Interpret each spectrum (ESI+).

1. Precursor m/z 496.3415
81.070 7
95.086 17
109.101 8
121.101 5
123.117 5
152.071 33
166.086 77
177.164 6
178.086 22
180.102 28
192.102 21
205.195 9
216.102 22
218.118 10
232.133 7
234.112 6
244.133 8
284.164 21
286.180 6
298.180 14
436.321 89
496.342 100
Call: Ion formula C31H46NO4+; adduct and structure open. Confidence 0.99. It comes off at 5.4 min.
Assigned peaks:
496.342 C31H46NO4+ (precursor)
436.321 C29H42NO2+
298.180 C19H24NO2+
286.180 C18H24NO2+
284.164 C18H22NO2+
244.133 C15H18NO2+
234.112 C13H16NO3+
232.133 C14H18NO2+
218.118 C13H16NO2+
216.102 C13H14NO2+
205.195 C15H25+
192.102 C11H14NO2+
180.102 C10H14NO2+
178.086 C10H12NO2+
177.164 C13H21+
166.086 C9H12NO2+
152.071 C8H10NO2+
109.101 C8H13+
95.086 C7H11+
81.070 C6H9+

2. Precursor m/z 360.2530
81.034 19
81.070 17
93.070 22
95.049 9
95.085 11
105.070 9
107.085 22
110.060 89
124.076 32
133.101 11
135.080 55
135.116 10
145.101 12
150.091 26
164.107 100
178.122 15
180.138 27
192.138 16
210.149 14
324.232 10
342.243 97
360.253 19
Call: C22H34NO3+; most likely C22H33NO3 as [M+H]+. No structure assigned. Likely class: Prenol lipids. Confidence 0.90. It comes off at 5.7 min.
Assigned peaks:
360.253 C22H34NO3+ (precursor)
342.243 C22H32NO2+
324.232 C22H30NO+
210.149 C12H20NO2+
192.138 C12H18NO+
180.138 C11H18NO+
178.122 C11H16NO+
164.107 C10H14NO+
150.091 C9H12NO+
145.101 C11H13+
135.080 C9H11O+
124.076 C7H10NO+
110.060 C6H8NO+
107.085 C8H11+
105.070 C8H9+
95.085 C7H11+
95.049 C6H7O+
93.070 C7H9+
81.070 C6H9+
81.034 C5H5O+

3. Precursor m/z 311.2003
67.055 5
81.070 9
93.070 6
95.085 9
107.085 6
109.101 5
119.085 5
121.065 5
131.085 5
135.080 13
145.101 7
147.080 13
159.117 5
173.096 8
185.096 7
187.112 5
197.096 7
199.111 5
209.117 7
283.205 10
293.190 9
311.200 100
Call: Ion formula C21H27O2+; adduct and structure open. Confidence 1.00. It comes off at 5.2 min.
Assigned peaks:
311.200 C21H27O2+ (precursor)
293.190 C21H25O+
283.205 C20H27O+
199.111 C14H15O+
197.096 C14H13O+
187.112 C13H15O+
185.096 C13H13O+
173.096 C12H13O+
159.117 C12H15+
147.080 C10H11O+
145.101 C11H13+
135.080 C9H11O+
131.085 C10H11+
121.065 C8H9O+
119.085 C9H11+
109.101 C8H13+
107.085 C8H11+
95.085 C7H11+
93.070 C7H9+
81.070 C6H9+
67.055 C5H7+

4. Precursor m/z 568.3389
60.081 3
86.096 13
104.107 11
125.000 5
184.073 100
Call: [M+H]+ of LPC 22:6, C30H50NO7P (rule-based lipid annotation). It comes off at 5.2 min.
Assigned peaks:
184.073 C5H15NO4P+
125.000 C2H6O4P+
104.107 C5H14NO+
86.096 C5H12N+

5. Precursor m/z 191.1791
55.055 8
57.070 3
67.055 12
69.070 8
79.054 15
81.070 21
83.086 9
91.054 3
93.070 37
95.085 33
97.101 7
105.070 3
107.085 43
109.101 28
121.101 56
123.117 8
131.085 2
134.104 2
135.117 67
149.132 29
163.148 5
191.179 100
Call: Ion formula C14H23+; adduct and structure open. Confidence 1.00. It comes off at 5.5 min.
Assigned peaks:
191.179 C14H23+ (precursor)
163.148 C12H19+
149.132 C11H17+
109.101 C8H13+
107.085 C8H11+
105.070 C8H9+
97.101 C7H13+
95.085 C7H11+
93.070 C7H9+
83.086 C6H11+
81.070 C6H9+
79.054 C6H7+
69.070 C5H9+
67.055 C5H7+
57.070 C4H9+
55.055 C4H7+

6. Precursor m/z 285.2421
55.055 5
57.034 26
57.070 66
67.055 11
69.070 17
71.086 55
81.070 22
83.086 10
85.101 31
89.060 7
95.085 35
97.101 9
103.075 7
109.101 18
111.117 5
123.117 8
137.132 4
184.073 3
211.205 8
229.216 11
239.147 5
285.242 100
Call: Lipid MG 14:0 (C17H34O4, [M+H-H2O]+), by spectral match. Compound class: monoacylglycerol. It comes off at 5.2 min.
Assigned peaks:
285.242 C17H33O3+ (precursor)
229.216 C14H29O2+
211.205 C14H27O+
137.132 C10H17+
111.117 C8H15+
109.101 C8H13+
103.075 C5H11O2+
97.101 C7H13+
95.085 C7H11+
85.101 C6H13+
83.086 C6H11+
81.070 C6H9+
71.086 C5H11+
69.070 C5H9+
67.055 C5H7+
57.070 C4H9+
57.034 C3H5O+
55.055 C4H7+

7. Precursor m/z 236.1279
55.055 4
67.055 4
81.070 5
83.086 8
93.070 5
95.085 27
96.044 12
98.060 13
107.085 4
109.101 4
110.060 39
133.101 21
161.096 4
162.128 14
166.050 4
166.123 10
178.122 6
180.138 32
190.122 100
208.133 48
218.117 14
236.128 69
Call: Ion formula C13H18NO3+; adduct and structure open. Confidence 0.99. It comes off at 5.4 min.
Assigned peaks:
236.128 C13H18NO3+ (precursor)
218.117 C13H16NO2+
208.133 C12H18NO2+
190.122 C12H16NO+
180.138 C11H18NO+
178.122 C11H16NO+
166.123 C10H16NO+
166.050 C8H8NO3+
162.128 C11H16N+
161.096 C11H13O+
110.060 C6H8NO+
109.101 C8H13+
107.085 C8H11+
98.060 C5H8NO+
96.044 C5H6NO+
95.085 C7H11+
93.070 C7H9+
83.086 C6H11+
81.070 C6H9+
55.055 C4H7+

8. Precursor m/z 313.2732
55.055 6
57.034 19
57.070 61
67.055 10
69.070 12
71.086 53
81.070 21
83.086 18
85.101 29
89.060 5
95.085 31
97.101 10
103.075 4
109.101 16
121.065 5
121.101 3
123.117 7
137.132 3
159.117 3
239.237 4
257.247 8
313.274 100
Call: Ion formula C19H37O3+; adduct and structure open. Likely class: Glycerolipids. Confidence 1.00. It comes off at 5.6 min.
Assigned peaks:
313.274 C19H37O3+ (precursor)
257.247 C16H33O2+
239.237 C16H31O+
159.117 C12H15+
137.132 C10H17+
121.065 C8H9O+
109.101 C8H13+
103.075 C5H11O2+
97.101 C7H13+
95.085 C7H11+
85.101 C6H13+
83.086 C6H11+
81.070 C6H9+
71.086 C5H11+
69.070 C5H9+
67.055 C5H7+
57.070 C4H9+
57.034 C3H5O+
55.055 C4H7+

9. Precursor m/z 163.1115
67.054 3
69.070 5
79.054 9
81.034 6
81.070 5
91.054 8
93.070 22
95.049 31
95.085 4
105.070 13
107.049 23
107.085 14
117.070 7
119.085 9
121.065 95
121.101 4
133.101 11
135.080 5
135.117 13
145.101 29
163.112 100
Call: Ion formula C11H15O+; adduct and structure open. Confidence 1.00. It comes off at 5.5 min.
Assigned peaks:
163.112 C11H15O+ (precursor)
145.101 C11H13+
135.080 C9H11O+
121.065 C8H9O+
119.085 C9H11+
117.070 C9H9+
107.085 C8H11+
107.049 C7H7O+
105.070 C8H9+
95.085 C7H11+
95.049 C6H7O+
93.070 C7H9+
91.054 C7H7+
81.070 C6H9+
81.034 C5H5O+
79.054 C6H7+
69.070 C5H9+

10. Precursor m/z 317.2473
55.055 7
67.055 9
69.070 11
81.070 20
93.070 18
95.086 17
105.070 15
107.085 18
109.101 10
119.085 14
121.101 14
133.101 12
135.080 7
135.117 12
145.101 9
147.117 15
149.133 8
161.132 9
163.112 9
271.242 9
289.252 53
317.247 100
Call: Ion formula C21H33O2+; adduct and structure open. Confidence 1.00. It comes off at 5.7 min.
Assigned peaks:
317.247 C21H33O2+ (precursor)
289.252 C20H33O+
271.242 C20H31+
163.112 C11H15O+
161.132 C12H17+
149.133 C11H17+
147.117 C11H15+
145.101 C11H13+
135.080 C9H11O+
119.085 C9H11+
109.101 C8H13+
107.085 C8H11+
105.070 C8H9+
95.086 C7H11+
93.070 C7H9+
81.070 C6H9+
69.070 C5H9+
67.055 C5H7+
55.055 C4H7+

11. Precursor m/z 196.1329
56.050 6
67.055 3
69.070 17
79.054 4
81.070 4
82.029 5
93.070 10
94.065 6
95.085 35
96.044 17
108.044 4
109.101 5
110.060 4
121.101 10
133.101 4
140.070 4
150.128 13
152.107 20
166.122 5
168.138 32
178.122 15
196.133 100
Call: Ion formula C11H18NO2+; adduct and structure open. Confidence 0.98. It comes off at 5.5 min.
Assigned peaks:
196.133 C11H18NO2+ (precursor)
178.122 C11H16NO+
168.138 C10H18NO+
166.122 C10H16NO+
152.107 C9H14NO+
150.128 C10H16N+
140.070 C7H10NO2+
110.060 C6H8NO+
109.101 C8H13+
108.044 C6H6NO+
96.044 C5H6NO+
95.085 C7H11+
94.065 C6H8N+
93.070 C7H9+
82.029 C4H4NO+
81.070 C6H9+
79.054 C6H7+
69.070 C5H9+
67.055 C5H7+
56.050 C3H6N+

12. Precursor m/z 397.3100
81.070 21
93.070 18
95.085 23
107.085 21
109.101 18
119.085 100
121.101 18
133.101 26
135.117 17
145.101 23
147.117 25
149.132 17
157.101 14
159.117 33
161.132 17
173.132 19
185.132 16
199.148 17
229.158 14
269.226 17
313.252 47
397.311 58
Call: Ion formula C27H41O2+; adduct and structure open. Confidence 1.00. It comes off at 5.6 min.
Assigned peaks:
397.311 C27H41O2+ (precursor)
313.252 C22H33O+
269.226 C20H29+
229.158 C16H21O+
199.148 C15H19+
185.132 C14H17+
173.132 C13H17+
161.132 C12H17+
159.117 C12H15+
157.101 C12H13+
149.132 C11H17+
147.117 C11H15+
145.101 C11H13+
119.085 C9H11+
109.101 C8H13+
107.085 C8H11+
95.085 C7H11+
93.070 C7H9+
81.070 C6H9+

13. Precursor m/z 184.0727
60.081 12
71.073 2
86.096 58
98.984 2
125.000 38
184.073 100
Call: Ion formula C5H15NO4P+; adduct and structure open. Confidence 1.00. It comes off at 5.7 min.
Assigned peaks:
184.073 C5H15NO4P+ (precursor)
125.000 C2H6O4P+
98.984 H4O4P+
86.096 C5H12N+
60.081 C3H10N+

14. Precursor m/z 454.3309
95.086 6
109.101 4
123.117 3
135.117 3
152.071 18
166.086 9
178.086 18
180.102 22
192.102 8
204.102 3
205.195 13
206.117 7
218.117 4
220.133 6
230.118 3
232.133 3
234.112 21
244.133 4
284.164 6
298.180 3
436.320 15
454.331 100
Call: Ion formula C29H44NO3+; adduct and structure open. Confidence 0.99. It comes off at 5.3 min.
Assigned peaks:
454.331 C29H44NO3+ (precursor)
436.320 C29H42NO2+
298.180 C19H24NO2+
284.164 C18H22NO2+
244.133 C15H18NO2+
234.112 C13H16NO3+
232.133 C14H18NO2+
230.118 C14H16NO2+
220.133 C13H18NO2+
218.117 C13H16NO2+
206.117 C12H16NO2+
205.195 C15H25+
204.102 C12H14NO2+
192.102 C11H14NO2+
180.102 C10H14NO2+
178.086 C10H12NO2+
166.086 C9H12NO2+
152.071 C8H10NO2+
109.101 C8H13+
95.086 C7H11+

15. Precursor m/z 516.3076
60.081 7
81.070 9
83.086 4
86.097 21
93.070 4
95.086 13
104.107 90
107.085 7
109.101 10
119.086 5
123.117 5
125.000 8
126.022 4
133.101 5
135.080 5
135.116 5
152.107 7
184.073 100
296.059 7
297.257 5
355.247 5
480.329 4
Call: Lipid: LPC 18:4 (C26H46NO7P, [M+H]+). It comes off at 5.5 min.
Assigned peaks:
297.257 C22H33+
184.073 C5H15NO4P+
152.107 C9H14NO+
135.080 C9H11O+
125.000 C2H6O4P+
119.086 C9H11+
109.101 C8H13+
107.085 C8H11+
104.107 C5H14NO+
95.086 C7H11+
86.097 C5H12N+
83.086 C6H11+
81.070 C6H9+
60.081 C3H10N+

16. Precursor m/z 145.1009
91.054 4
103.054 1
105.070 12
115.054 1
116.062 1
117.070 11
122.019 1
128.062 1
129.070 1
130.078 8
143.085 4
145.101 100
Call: Ion formula C11H13+; adduct and structure open. Confidence 1.00. It comes off at 5.5 min.
Assigned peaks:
145.101 C11H13+ (precursor)
130.078 C10H10+•
129.070 C10H9+
117.070 C9H9+
115.054 C9H7+
105.070 C8H9+
103.054 C8H7+
91.054 C7H7+

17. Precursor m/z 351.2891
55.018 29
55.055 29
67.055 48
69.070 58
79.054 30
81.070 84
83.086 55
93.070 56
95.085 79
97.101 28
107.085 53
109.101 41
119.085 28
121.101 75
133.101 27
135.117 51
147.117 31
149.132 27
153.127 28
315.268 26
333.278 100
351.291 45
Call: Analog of FA 18:2;O; mass difference +54.0470, +C4H6. Ion C22H39O3+, neutral C22H38O3. The formula is firmer than the structure. It comes off at 5.2 min.
Assigned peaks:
351.291 C22H39O3+ (precursor)
333.278 C22H37O2+
315.268 C22H35O+
153.127 C10H17O+
149.132 C11H17+
147.117 C11H15+
119.085 C9H11+
109.101 C8H13+
107.085 C8H11+
97.101 C7H13+
95.085 C7H11+
93.070 C7H9+
83.086 C6H11+
81.070 C6H9+
79.054 C6H7+
69.070 C5H9+
67.055 C5H7+
55.055 C4H7+
55.018 C3H3O+

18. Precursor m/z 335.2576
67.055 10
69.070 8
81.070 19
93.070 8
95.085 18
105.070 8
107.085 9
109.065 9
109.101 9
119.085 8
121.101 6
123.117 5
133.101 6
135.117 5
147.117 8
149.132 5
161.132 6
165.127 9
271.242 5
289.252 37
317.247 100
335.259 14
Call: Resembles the [M+H-2H2O]+ spectrum of FA 18:2;O3 (m/z 293.2111); the precursor differs by +C3H6. Ion formula C21H35O3+. Suggests C3H6 more (longer chain). The link is tentative. It comes off at 5.7 min.
Assigned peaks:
335.259 C21H35O3+ (precursor)
317.247 C21H33O2+
289.252 C20H33O+
271.242 C20H31+
165.127 C11H17O+
161.132 C12H17+
149.132 C11H17+
147.117 C11H15+
119.085 C9H11+
109.101 C8H13+
109.065 C7H9O+
107.085 C8H11+
105.070 C8H9+
95.085 C7H11+
93.070 C7H9+
81.070 C6H9+
69.070 C5H9+
67.055 C5H7+

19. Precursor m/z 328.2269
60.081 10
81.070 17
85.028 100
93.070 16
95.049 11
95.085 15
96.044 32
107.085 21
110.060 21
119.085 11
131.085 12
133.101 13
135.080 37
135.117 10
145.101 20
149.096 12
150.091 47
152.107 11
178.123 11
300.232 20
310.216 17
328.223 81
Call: No annotation. It comes off at 5.4 min.

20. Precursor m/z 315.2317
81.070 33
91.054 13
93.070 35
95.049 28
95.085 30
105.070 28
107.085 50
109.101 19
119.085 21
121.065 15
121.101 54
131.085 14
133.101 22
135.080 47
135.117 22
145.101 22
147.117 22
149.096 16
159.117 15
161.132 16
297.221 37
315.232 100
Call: Ion formula C21H31O2+; adduct and structure open. Confidence 1.00. It comes off at 5.3 min.
Assigned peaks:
315.232 C21H31O2+ (precursor)
297.221 C21H29O+
161.132 C12H17+
159.117 C12H15+
149.096 C10H13O+
147.117 C11H15+
145.101 C11H13+
135.080 C9H11O+
131.085 C10H11+
121.065 C8H9O+
119.085 C9H11+
109.101 C8H13+
107.085 C8H11+
105.070 C8H9+
95.085 C7H11+
95.049 C6H7O+
93.070 C7H9+
91.054 C7H7+
81.070 C6H9+

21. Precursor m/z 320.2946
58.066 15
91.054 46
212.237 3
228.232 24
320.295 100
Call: C21H38NO+; most likely C21H38NO as [M]+. No structure assigned. Likely class: Benzene and substituted derivatives. Confidence 0.95. It comes off at 5.3 min.
Assigned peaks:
320.295 C21H38NO+ (precursor)
228.232 C14H30NO+
212.237 C14H30N+
91.054 C7H7+
58.066 C3H8N+
Ranked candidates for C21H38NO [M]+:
benzyl-(12-hydroxydodecyl)-dimethylazanium, C[N+](C)(CCCCCCCCCCCCO)Cc1ccccc1: 48%
benzyl-(2-hydroxydodecyl)-dimethylazanium, CCCCCCCCCCC(O)C[N+](C)(C)Cc1ccccc1: 12%
benzyl-(11-hydroxydodecyl)-dimethylazanium, CC(O)CCCCCCCCCC[N+](C)(C)Cc1ccccc1: 10%
none of these: 30%

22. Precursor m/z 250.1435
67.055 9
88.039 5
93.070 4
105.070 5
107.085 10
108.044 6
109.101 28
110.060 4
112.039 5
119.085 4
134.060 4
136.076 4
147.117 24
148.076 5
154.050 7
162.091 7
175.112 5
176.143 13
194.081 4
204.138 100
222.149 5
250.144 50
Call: Ion formula C14H20NO3+; adduct and structure open. Confidence 0.99. It comes off at 5.2 min.
Assigned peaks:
250.144 C14H20NO3+ (precursor)
222.149 C13H20NO2+
204.138 C13H18NO+
176.143 C12H18N+
175.112 C12H15O+
162.091 C10H12NO+
154.050 C7H8NO3+
148.076 C9H10NO+
147.117 C11H15+
136.076 C8H10NO+
112.039 C5H6NO2+
110.060 C6H8NO+
109.101 C8H13+
108.044 C6H6NO+
107.085 C8H11+
105.070 C8H9+
88.039 C3H6NO2+
67.055 C5H7+

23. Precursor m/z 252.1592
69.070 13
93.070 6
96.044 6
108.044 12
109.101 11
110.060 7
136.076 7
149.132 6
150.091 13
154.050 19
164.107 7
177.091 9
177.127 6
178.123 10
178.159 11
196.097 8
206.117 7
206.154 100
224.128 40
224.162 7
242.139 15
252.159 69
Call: Ion formula C14H22NO3+; adduct and structure open. Confidence 0.99. It comes off at 5.5 min.
Assigned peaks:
252.159 C14H22NO3+ (precursor)
224.128 C12H18NO3+
206.154 C13H20NO+
206.117 C12H16NO2+
196.097 C10H14NO3+
178.159 C12H20N+
178.123 C11H16NO+
177.127 C12H17O+
177.091 C11H13O2+
164.107 C10H14NO+
154.050 C7H8NO3+
150.091 C9H12NO+
149.132 C11H17+
136.076 C8H10NO+
110.060 C6H8NO+
109.101 C8H13+
108.044 C6H6NO+
96.044 C5H6NO+
93.070 C7H9+
69.070 C5H9+

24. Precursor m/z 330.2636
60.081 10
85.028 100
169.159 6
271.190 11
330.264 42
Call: Fragments are those of a acylcarnitine. Mass fits CAR 11:0, C18H35NO4, as [M+H]+. It comes off at 5.7 min.
Assigned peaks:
330.264 C18H36NO4+ (precursor)
271.190 C15H27O4+
169.159 C11H21O+
85.028 C4H5O2+
60.081 C3H10N+

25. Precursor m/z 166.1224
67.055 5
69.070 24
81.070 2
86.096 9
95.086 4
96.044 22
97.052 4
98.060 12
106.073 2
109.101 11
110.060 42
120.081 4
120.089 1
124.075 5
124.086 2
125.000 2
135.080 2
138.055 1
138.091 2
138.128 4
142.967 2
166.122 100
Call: Ion formula C10H16NO+; adduct and structure open. Confidence 0.99. It comes off at 5.5 min.
Assigned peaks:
166.122 C10H16NO+ (precursor)
138.128 C9H16N+
138.091 C8H12NO+
135.080 C9H11O+
124.075 C7H10NO+
120.081 C8H10N+
110.060 C6H8NO+
109.101 C8H13+
98.060 C5H8NO+
96.044 C5H6NO+
95.086 C7H11+
86.096 C5H12N+
69.070 C5H9+
67.055 C5H7+

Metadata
Source given for the study: environmental samples
Instrument: Q Exactive
Method: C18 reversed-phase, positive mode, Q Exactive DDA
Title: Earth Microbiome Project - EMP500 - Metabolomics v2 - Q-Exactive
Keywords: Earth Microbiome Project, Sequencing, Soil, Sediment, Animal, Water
